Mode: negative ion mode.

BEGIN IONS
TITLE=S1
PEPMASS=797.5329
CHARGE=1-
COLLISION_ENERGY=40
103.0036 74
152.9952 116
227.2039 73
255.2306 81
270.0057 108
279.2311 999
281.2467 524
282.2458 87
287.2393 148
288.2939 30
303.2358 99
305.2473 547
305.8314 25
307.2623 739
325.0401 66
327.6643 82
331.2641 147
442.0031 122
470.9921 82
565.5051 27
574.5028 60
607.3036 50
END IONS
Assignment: Level 3: PG 38:4 | C44H79O10P | [M-H]-. Retention time: 688 s.
Peak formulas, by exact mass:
  103.0036: C3H3O4-
  152.9952: C3H6O5P-
  279.2311: C18H31O2-
  281.2467: C18H33O2-
  305.2473: C20H33O2-
  307.2623: C20H35O2-
  331.2641: C22H35O2-

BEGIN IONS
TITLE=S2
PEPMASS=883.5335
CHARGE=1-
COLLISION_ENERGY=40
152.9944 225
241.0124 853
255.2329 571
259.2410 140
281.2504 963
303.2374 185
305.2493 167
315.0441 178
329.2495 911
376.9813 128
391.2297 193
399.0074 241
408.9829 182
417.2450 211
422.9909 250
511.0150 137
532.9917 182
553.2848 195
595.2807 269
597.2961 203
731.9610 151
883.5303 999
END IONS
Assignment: Lipid: PI 16:0_22:5 (C47H81O13P, [M-H]-). Retention time: 688 s.
Peak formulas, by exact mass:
  152.9944: C3H6O5P-
  255.2329: C16H31O2-
  883.5303: C47H80O13P- precursor

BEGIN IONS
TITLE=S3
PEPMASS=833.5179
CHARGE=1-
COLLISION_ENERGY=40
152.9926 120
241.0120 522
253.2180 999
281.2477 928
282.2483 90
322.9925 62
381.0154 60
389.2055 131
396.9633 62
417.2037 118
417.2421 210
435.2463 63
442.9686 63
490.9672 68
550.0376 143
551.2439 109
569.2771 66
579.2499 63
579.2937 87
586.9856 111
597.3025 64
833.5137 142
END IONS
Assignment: [M-H]- of PI 16:1_18:1, C43H79O13P (rule-based lipid annotation). Retention time: 690 s.
Peak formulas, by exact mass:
  241.0120: C6H10O8P-
  281.2477: C18H33O2-
  417.2037: C20H34O7P-
  417.2421: C28H33O3-
  579.2937: C27H48O11P-
  597.3025: C27H50O12P-
  833.5137: C43H78O13P- precursor

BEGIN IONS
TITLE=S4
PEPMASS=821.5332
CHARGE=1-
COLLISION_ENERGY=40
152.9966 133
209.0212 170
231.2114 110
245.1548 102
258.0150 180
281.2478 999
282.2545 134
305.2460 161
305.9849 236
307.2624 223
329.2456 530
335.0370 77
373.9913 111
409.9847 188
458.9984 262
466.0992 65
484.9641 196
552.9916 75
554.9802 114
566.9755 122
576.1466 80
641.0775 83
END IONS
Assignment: phosphatidylglycerol (or its isomer BMP); PG 18:1_22:5; C46H79O10P; [M-H]-. Retention time: 691 s.
Peak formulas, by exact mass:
  209.0212: C6H10O6P-
  231.2114: C17H27-
  245.1548: C16H21O2-
  281.2478: C18H33O2-
  307.2624: C20H35O2-

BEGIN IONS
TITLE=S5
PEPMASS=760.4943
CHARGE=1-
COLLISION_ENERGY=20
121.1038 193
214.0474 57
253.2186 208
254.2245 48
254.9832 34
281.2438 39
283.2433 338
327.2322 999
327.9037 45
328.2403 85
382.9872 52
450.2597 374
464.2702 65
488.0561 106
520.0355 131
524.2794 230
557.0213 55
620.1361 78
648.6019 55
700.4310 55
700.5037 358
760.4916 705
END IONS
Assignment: Likely formula C43H72NO8P ([M-H]-, ion C43H71NO8P-). Likely class: Glycerophospholipids. Retention time: 701 s.
Peak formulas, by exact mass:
  214.0474: C5H13NO6P-
  283.2433: C21H31-
  327.2322: C22H31O2-
  450.2597: C21H41NO7P-
  700.4310: C40H63NO7P-
  760.4916: C43H71NO8P- precursor

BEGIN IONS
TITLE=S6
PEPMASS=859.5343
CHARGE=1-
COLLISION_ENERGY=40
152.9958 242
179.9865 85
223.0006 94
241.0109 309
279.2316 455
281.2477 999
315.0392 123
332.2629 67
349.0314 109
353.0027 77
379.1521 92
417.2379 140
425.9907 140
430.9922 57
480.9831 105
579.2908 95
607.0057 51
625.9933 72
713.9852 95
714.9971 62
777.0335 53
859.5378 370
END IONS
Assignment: Lipid: PI 18:1_18:2 (C45H81O13P, [M-H]-). Retention time: 703 s.
Peak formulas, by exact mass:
  152.9958: C3H6O5P-
  223.0006: C6H8O7P-
  241.0109: C6H10O8P-
  279.2316: C18H31O2-
  281.2477: C18H33O2-
  349.0314: C12H14O10P-
  379.1521: C16H28O8P-
  579.2908: C27H48O11P-
  859.5378: C45H80O13P- precursor

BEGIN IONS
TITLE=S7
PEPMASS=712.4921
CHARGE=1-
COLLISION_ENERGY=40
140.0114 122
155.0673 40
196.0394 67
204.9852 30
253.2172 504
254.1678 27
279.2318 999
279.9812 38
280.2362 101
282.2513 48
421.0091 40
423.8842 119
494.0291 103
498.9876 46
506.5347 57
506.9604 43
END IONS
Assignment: Level 3: PE 16:1_18:2 | C39H72NO8P | [M-H]-. Chain lengths come from the fragments; sn-positions and double-bond positions are open. Retention time: 705 s.
Peak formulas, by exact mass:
  140.0114: C2H7NO4P-
  253.2172: C16H29O2-
  279.2318: C18H31O2-

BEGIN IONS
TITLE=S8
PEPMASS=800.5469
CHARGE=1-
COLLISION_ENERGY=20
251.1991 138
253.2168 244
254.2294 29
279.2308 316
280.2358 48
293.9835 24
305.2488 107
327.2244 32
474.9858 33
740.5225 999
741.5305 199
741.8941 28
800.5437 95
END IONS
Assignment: Lipid: PC 16:1_18:2 (C42H78NO8P, [M+HCOO]-). Retention time: 707 s.
Peak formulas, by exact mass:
  253.2168: C16H29O2-
  740.5225: C41H75NO8P-
  741.5305: C41H76NO8P-•
  800.5437: C43H79NO10P- precursor

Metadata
Acquired on: Agilent 6560 Ion Mobility
Method: negative mode, DDA, reversed phase lipidomics
Run type: pooled QC
Sample metadata: chromatography: Reversed phase; Thermo Hypersil GOLD aQ (100 x 2.1mm,1.9um); material: Kidney
Data set: Hypertonic stress promotes intracellular lipid accumulation via glutamine anaplerosis
